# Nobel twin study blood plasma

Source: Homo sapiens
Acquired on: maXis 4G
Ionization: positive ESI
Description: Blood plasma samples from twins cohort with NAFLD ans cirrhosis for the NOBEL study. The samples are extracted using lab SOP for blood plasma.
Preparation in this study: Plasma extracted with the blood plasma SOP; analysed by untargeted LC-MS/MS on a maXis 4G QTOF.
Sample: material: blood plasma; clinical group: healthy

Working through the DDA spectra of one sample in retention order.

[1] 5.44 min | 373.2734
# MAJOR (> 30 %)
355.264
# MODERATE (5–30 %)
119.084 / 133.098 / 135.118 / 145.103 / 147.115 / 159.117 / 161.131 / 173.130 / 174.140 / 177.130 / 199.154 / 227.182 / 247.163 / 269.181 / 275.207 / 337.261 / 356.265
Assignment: Ion formula C24H37O3+; adduct and structure open. Likely class: Steroids and steroid derivatives. Confidence 1.00.
Annotated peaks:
- 355.264 = C24H35O2+ (H2O lost)
- 227.182 = C17H23+
- 159.117 = C12H15+
- 135.118 = C10H15+

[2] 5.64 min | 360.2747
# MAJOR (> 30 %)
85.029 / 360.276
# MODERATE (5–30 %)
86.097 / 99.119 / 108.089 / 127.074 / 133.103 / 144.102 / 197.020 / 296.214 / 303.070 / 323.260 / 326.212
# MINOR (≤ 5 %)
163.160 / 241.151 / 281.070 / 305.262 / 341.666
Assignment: acylcarnitine; CAR 12:0;O; C19H37NO5; [M+H]+.
Annotated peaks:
- 360.276 = C19H38NO5+ (precursor)
- 144.102 = C7H14NO2+
- 86.097 = C5H12N+
- 85.029 = C4H5O2+

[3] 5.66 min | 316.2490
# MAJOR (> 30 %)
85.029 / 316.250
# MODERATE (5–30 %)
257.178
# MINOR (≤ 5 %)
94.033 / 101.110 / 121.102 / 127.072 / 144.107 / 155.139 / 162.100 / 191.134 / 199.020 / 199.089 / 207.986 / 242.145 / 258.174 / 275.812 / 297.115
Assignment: Ion formula C17H34NO4+; adduct and structure open. Likely class: Fatty Acyls. Confidence 1.00.
Annotated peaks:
- 316.250 = C17H34NO4+ (precursor)
- 121.102 = C9H13+
- 85.029 = C4H5O2+

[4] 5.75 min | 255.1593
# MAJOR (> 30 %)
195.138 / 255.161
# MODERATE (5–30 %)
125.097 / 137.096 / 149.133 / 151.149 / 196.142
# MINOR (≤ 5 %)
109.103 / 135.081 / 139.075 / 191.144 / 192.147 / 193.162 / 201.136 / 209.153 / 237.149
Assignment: C14H23O4+; most likely C14H22O4 as [M+H]+. No structure assigned. Confidence 0.87.
Annotated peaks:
- 255.161 = C14H23O4+ (precursor)
- 237.149 = C14H21O3+ (H2O lost)
- 195.138 = C12H19O2+ (C2H4O2 lost)
- 191.144 = C13H19O+ (CH2O2 + H2O lost)
- 151.149 = C11H19+
- 149.133 = C11H17+
- 137.096 = C9H13O+
- 125.097 = C8H13O+

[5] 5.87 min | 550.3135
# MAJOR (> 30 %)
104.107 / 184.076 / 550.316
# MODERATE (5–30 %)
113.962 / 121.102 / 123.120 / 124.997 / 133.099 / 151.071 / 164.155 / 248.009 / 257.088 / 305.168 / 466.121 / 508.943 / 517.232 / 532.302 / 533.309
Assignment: Ion formula C26H49NO9P+; adduct and structure open. Confidence 0.96.
Annotated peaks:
- 550.316 = C26H49NO9P+ (precursor)
- 184.076 = C12H10NO+
- 121.102 = C9H13+
- 104.107 = C5H14NO+

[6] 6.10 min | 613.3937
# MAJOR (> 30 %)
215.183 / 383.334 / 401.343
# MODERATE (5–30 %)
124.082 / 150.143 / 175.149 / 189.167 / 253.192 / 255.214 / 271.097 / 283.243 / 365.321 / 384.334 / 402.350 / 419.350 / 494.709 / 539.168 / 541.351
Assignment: Ion formula C33H57O10+; adduct and structure open. Confidence 0.94.
Annotated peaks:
- 402.350 = C27H46O2+•
- 401.343 = C27H45O2+
- 383.334 = C27H43O+
- 283.243 = C21H31+
- 271.097 = C16H15O4+
- 175.149 = C13H19+

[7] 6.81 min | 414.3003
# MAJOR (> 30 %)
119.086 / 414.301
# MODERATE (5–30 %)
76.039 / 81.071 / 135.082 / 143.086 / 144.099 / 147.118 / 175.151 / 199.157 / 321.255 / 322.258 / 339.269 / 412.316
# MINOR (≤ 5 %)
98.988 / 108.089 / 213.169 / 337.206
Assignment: Ion formula C26H40NO3+; adduct and structure open. Confidence 0.97.
Annotated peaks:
- 414.301 = C26H40NO3+ (precursor)
- 339.269 = C24H35O+ (C2H5NO2 lost)
- 147.118 = C11H15+
- 143.086 = C11H11+
- 135.082 = C9H11O+
- 119.086 = C9H11+
- 81.071 = C6H9+
- 76.039 = C2H6NO2+

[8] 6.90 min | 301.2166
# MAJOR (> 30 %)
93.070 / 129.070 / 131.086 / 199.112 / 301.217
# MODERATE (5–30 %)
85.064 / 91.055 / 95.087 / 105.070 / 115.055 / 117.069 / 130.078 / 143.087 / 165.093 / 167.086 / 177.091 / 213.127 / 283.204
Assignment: Ion formula C20H29O2+; adduct and structure open. Confidence 1.00.
Annotated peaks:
- 301.217 = C20H29O2+ (precursor)
- 213.127 = C15H17O+ (C5H12O lost)
- 199.112 = C14H15O+
- 165.093 = C10H13O2+
- 143.087 = C11H11+
- 131.086 = C10H11+
- 130.078 = C10H10+•
- 129.070 = C10H9+
- 115.055 = C9H7+
- 105.070 = C8H9+
- 93.070 = C7H9+
- 91.055 = C7H7+
- 85.064 = C5H9O+

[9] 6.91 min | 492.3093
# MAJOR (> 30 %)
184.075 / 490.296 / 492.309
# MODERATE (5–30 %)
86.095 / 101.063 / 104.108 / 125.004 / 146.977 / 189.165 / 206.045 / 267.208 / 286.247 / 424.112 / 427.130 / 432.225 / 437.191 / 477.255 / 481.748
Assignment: Fragments are those of a lysophosphatidylcholine. Mass fits LPC 16:2, C24H46NO7P, as [M+H]+.
Annotated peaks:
- 492.309 = C24H47NO7P+ (precursor)
- 206.045 = C10H8NO4+
- 189.165 = C14H21+
- 184.075 = C12H10NO+
- 104.108 = C5H14NO+

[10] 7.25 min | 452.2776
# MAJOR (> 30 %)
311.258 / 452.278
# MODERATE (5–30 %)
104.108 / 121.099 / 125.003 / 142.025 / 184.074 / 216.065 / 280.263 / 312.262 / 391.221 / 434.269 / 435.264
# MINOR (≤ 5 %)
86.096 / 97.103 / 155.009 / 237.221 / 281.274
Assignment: Ion formula C21H43NO7P+; adduct and structure open. Likely class: Glycerophospholipids. Confidence 1.00.
Annotated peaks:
- 452.278 = C21H43NO7P+ (precursor)
- 434.269 = C21H41NO6P+ (H2O lost)
- 311.258 = C19H35O3+
- 280.263 = C18H34NO+
- 216.065 = C5H15NO6P+
- 184.074 = C5H15NO4P+
- 104.108 = C5H14NO+

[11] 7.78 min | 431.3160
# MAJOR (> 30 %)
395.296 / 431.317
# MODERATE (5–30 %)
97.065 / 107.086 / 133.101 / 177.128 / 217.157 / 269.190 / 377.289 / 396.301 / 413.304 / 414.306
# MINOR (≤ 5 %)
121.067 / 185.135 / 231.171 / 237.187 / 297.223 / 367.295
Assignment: Ion formula C27H43O4+; adduct and structure open. Confidence 1.00.
Annotated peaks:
- 431.317 = C27H43O4+ (precursor)
- 395.296 = C27H39O2+ (2 H2O lost)
- 297.223 = C21H29O+
- 269.190 = C19H25O+
- 237.187 = C15H25O2+
- 177.128 = C12H17O+
- 133.101 = C10H13+
- 107.086 = C8H11+
- 97.065 = C6H9O+

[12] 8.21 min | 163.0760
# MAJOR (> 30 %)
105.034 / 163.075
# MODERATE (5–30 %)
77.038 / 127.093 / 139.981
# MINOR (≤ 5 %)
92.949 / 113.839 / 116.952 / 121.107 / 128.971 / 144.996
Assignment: C10H11O2+; most likely C10H10O2 as [M+H]+. No structure assigned. Confidence 0.95.
Annotated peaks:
- 163.075 = C10H11O2+ (precursor)
- 105.034 = C7H5O+ (C3H6O lost)
- 77.038 = C6H5+ (C4H6O2 lost)
Ranked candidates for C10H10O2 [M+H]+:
- Benzoylacetone, CC(=O)CC(=O)c1ccccc1, p=0.30
- 1-(7-methoxycyclohepta-1,3,4,6-tetraen-1-yl)ethanone, COC1=CC=C=CC=C1C(C)=O, p=0.12
- 3-methyl-2,4-benzodioxepine, CC1OC=c2ccccc2=CO1, p=0.11
- Allyl benzoate, C=CCOC(=O)c1ccccc1, p=0.07
- not listed, p=0.40

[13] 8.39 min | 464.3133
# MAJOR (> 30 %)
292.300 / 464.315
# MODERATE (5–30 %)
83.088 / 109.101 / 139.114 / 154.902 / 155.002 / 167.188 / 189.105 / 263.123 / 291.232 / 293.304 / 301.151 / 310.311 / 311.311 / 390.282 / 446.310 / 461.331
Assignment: Ion formula C23H47NO6P+; adduct and structure open. Likely class: Glycerophospholipids. Confidence 0.98.
Annotated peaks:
- 464.315 = C23H47NO6P+ (precursor)
- 310.311 = C20H40NO+
- 292.300 = C20H38N+
- 109.101 = C8H13+

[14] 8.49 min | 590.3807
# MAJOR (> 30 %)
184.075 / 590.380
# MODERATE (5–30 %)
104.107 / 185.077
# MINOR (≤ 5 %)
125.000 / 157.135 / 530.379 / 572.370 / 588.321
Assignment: C30H57NO8P+; most likely C30H56NO8P as [M+H]+. No structure assigned. Likely class: Glycerophospholipids. Confidence 0.93.
Annotated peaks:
- 590.380 = C30H57NO8P+ (precursor)
- 184.075 = C5H15NO4P+
- 104.107 = C5H14NO+
Ranked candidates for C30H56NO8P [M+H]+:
- CCCCCc1oc(CCCCCCCCCCC(=O)OCC(O)COP(=O)([O-])OCC[N+](C)(C)C)c(C)c1C (in silico), p=0.13
- CCCCCc1oc(CCCCCCCCCCC(=O)OC(CO)COP(=O)([O-])OCC[N+](C)(C)C)c(C)c1C (in silico), p=0.07
- not listed, p=0.80

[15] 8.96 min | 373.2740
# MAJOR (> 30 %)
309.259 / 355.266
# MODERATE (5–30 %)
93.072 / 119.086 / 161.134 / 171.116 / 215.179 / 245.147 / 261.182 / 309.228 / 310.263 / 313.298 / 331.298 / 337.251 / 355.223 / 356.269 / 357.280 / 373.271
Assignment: Ion formula C24H37O3+; adduct and structure open. Confidence 0.98.
Annotated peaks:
- 355.266 = C24H35O2+ (H2O lost)
- 309.259 = C23H33+ (CH2O2 + H2O lost)
- 215.179 = C16H23+
- 119.086 = C9H11+

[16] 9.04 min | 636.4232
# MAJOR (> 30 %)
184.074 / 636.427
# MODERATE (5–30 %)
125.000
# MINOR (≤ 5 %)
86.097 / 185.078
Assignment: Ion formula C32H63NO9P+; adduct and structure open. Likely class: Glycerophospholipids. Confidence 0.99.
Annotated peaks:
- 636.427 = C32H63NO9P+ (precursor)
- 184.074 = C5H15NO4P+
- 125.000 = C2H6O4P+
- 86.097 = C5H12N+

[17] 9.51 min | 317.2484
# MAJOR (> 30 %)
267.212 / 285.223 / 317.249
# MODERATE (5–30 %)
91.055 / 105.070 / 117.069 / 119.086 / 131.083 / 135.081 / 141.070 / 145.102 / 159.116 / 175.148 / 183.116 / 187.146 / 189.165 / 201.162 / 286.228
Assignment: Ion formula C21H33O2+; adduct and structure open. Confidence 0.99.
Annotated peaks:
- 317.249 = C21H33O2+ (precursor)
- 285.223 = C20H29O+ (CH4O lost)
- 267.212 = C20H27+ (CH6O2 lost)
- 189.165 = C14H21+
- 145.102 = C11H13+
- 141.070 = C11H9+
- 135.081 = C9H11O+
- 119.086 = C9H11+
- 105.070 = C8H9+
- 91.055 = C7H7+

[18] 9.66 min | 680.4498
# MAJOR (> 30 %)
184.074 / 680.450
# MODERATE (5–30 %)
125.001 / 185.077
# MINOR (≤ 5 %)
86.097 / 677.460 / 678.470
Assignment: Ion formula C34H67NO10P+; adduct and structure open. Likely class: Glycerophospholipids. Confidence 0.99.
Annotated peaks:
- 680.450 = C34H67NO10P+ (precursor)
- 184.074 = C5H15NO4P+
- 125.001 = C2H6O4P+

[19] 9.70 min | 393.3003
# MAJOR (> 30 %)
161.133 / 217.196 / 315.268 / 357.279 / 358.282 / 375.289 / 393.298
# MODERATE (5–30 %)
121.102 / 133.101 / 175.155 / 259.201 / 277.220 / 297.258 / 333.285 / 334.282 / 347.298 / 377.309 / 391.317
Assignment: Ion formula C24H41O4+; adduct and structure open. Confidence 0.99.
Annotated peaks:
- 393.298 = C24H41O4+ (precursor)
- 375.289 = C24H39O3+ (H2O lost)
- 357.279 = C24H37O2+ (2 H2O lost)
- 347.298 = C23H39O2+ (CH2O2 lost)
- 315.268 = C22H35O+ (C2H6O3 lost)
- 297.258 = C22H33+ (C2H8O4 lost)
- 217.196 = C16H25+
- 161.133 = C12H17+
- 121.102 = C9H13+
Ranked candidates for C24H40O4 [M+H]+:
- Hyodeoxycholic acid, CC(CCC(=O)O)C1CCC2C3CC(O)C4CC(O)CCC4(C)C3CCC12C, p=0.07
- ChenoDeoxyCholic acid, CC(CCC(=O)O)C1CCC2C3C(O)CC4CC(O)CCC4(C)C3CCC12C, p=0.05
- Deoxycholic acid, CC(CCC(=O)O)C1CCC2C3CCC4CC(O)CCC4(C)C3CC(O)C12C, p=0.05
- not listed, p=0.83

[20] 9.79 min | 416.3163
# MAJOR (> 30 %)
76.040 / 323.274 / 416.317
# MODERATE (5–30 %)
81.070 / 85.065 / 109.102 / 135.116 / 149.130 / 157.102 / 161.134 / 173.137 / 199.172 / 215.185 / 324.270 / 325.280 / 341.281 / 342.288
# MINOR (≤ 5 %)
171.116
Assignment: Glycolithocholic acid, CC(CCC(=O)NCC(=O)O)C1CCC2C3CCC4CC(O)CCC4(C)C3CCC12C or a close isomer (C26H43NO4, [M+H-H2O]+). Likely class: Steroids and steroid derivatives. Confidence 0.92.
Annotated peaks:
- 416.317 = C26H42NO3+ (precursor)
- 324.270 = C23H34N+ (C3H8O3 lost)
- 323.274 = C24H35+ (C2H7NO3 lost)
- 161.134 = C12H17+
- 157.102 = C12H13+
- 109.102 = C8H13+
- 85.065 = C5H9O+
- 81.070 = C6H9+
- 76.040 = C2H6NO2+
Ranked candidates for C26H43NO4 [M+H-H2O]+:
- Glycolithocholic acid, CC(CCC(=O)NCC(=O)O)C1CCC2C3CCC4CC(O)CCC4(C)C3CCC12C, p=0.39
- not listed, p=0.61

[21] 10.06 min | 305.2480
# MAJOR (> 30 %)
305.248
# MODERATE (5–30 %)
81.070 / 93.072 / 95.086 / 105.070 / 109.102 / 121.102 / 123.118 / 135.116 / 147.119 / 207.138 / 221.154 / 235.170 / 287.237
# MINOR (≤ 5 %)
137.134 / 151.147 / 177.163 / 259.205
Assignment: Ion formula C20H33O2+; adduct and structure open. Confidence 1.00.
Annotated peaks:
- 305.248 = C20H33O2+ (precursor)
- 287.237 = C20H31O+ (H2O lost)
- 235.170 = C15H23O2+ (C5H10 lost)
- 221.154 = C14H21O2+ (C6H12 lost)
- 207.138 = C13H19O2+ (C7H14 lost)
- 137.134 = C10H17+
- 123.118 = C9H15+
- 121.102 = C9H13+
- 109.102 = C8H13+
- 105.070 = C8H9+
- 95.086 = C7H11+
- 81.070 = C6H9+

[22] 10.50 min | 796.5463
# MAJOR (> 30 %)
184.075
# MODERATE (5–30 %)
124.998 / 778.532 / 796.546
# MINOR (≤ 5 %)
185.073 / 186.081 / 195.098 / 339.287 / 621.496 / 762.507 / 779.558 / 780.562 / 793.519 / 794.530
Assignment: C44H79NO9P+; most likely C44H78NO9P as [M+H]+. No structure assigned. Confidence 0.90.
Annotated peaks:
- 796.546 = C44H79NO9P+ (precursor)
- 762.507 = C43H73NO8P+ (CH6O lost)
- 184.075 = C5H15NO4P+

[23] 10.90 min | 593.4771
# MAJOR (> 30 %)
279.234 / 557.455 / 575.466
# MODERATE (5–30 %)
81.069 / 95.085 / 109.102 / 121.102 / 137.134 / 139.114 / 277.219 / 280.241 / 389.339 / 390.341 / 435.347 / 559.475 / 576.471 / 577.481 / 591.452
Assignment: Ion formula C36H65O6+; adduct and structure open. Confidence 0.96.
Annotated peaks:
- 575.466 = C36H63O5+ (H2O lost)
- 435.347 = C27H47O4+
- 279.234 = C18H31O2+
- 277.219 = C18H29O2+
- 137.134 = C10H17+
- 121.102 = C9H13+
- 109.102 = C8H13+
- 95.085 = C7H11+

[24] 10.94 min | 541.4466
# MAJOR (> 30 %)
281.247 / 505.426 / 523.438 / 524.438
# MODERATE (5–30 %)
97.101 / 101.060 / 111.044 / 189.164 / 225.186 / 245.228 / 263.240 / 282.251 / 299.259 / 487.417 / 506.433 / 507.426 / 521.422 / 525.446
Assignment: Tentative composition C32H61O6+. Confidence 0.78.
Annotated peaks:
- 523.438 = C32H59O5+ (H2O lost)
- 506.433 = C32H58O4+•
- 505.426 = C32H57O4+ (2 H2O lost)
- 487.417 = C32H55O3+ (3 H2O lost)
- 299.259 = C18H35O3+
- 281.247 = C18H33O2+
- 245.228 = C18H29+
- 225.186 = C14H25O2+
- 189.164 = C14H21+
- 111.044 = C6H7O2+
- 101.060 = C5H9O2+
- 97.101 = C7H13+

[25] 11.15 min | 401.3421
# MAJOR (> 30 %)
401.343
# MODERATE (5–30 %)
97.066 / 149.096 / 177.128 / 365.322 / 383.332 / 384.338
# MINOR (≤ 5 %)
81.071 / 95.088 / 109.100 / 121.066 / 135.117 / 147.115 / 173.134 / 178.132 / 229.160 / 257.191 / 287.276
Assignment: Ion formula C27H45O2+; adduct and structure open. Confidence 1.00.
Annotated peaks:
- 401.343 = C27H45O2+ (precursor)
- 383.332 = C27H43O+ (H2O lost)
- 365.322 = C27H41+ (2 H2O lost)
- 287.276 = C21H35+
- 257.191 = C18H25O+
- 229.160 = C16H21O+
- 177.128 = C12H17O+
- 173.134 = C13H17+
- 135.117 = C10H15+
- 121.066 = C8H9O+
- 97.066 = C6H9O+
- 81.071 = C6H9+

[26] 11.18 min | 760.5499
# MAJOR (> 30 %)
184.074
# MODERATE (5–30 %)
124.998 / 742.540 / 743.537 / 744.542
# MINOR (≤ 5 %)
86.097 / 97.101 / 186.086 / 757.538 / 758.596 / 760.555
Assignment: Tentative composition C41H79NO9P+.
Annotated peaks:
- 760.555 = C41H79NO9P+ (precursor)
- 742.540 = C41H77NO8P+ (H2O lost)
- 184.074 = C5H15NO4P+

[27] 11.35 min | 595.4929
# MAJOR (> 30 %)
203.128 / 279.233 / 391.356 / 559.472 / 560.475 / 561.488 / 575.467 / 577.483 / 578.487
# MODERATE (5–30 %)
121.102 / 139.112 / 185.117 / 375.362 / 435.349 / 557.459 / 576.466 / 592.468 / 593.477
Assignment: Tentative composition C36H67O6+. Confidence 0.78.
Annotated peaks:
- 577.483 = C36H65O5+ (H2O lost)
- 559.472 = C36H63O4+ (2 H2O lost)
- 435.349 = C27H47O4+
- 375.362 = C26H47O+
- 279.233 = C18H31O2+
- 203.128 = C10H19O4+
- 185.117 = C10H17O3+
- 139.112 = C9H15O+
- 121.102 = C9H13+

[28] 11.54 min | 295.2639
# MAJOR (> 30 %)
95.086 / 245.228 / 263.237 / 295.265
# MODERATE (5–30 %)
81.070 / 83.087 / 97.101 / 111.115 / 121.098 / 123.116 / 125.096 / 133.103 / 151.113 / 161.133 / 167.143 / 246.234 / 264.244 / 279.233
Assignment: Ion formula C19H35O2+; adduct and structure open. Likely class: Fatty Acyls. Confidence 1.00.
Annotated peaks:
- 295.265 = C19H35O2+ (precursor)
- 279.233 = C18H31O2+ (CH4 lost)
- 263.237 = C18H31O+ (CH4O lost)
- 245.228 = C18H29+ (CH6O2 lost)
- 167.143 = C11H19O+
- 161.133 = C12H17+
- 151.113 = C10H15O+
- 133.103 = C10H13+
- 125.096 = C8H13O+
- 97.101 = C7H13+
- 95.086 = C7H11+
- 83.087 = C6H11+
- 81.070 = C6H9+

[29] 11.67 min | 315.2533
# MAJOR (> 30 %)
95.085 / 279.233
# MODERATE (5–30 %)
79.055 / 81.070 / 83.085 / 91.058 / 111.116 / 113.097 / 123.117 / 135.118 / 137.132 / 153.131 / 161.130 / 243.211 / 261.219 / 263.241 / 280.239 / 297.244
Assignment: Ion formula C18H35O4+; adduct and structure open. Confidence 1.00.
Annotated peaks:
- 297.244 = C18H33O3+ (H2O lost)
- 279.233 = C18H31O2+ (2 H2O lost)
- 243.211 = C18H27+ (H8O4 lost)
- 135.118 = C10H15+
- 123.117 = C9H15+
- 113.097 = C7H13O+
- 111.116 = C8H15+
- 95.085 = C7H11+
- 81.070 = C6H9+
- 79.055 = C6H7+
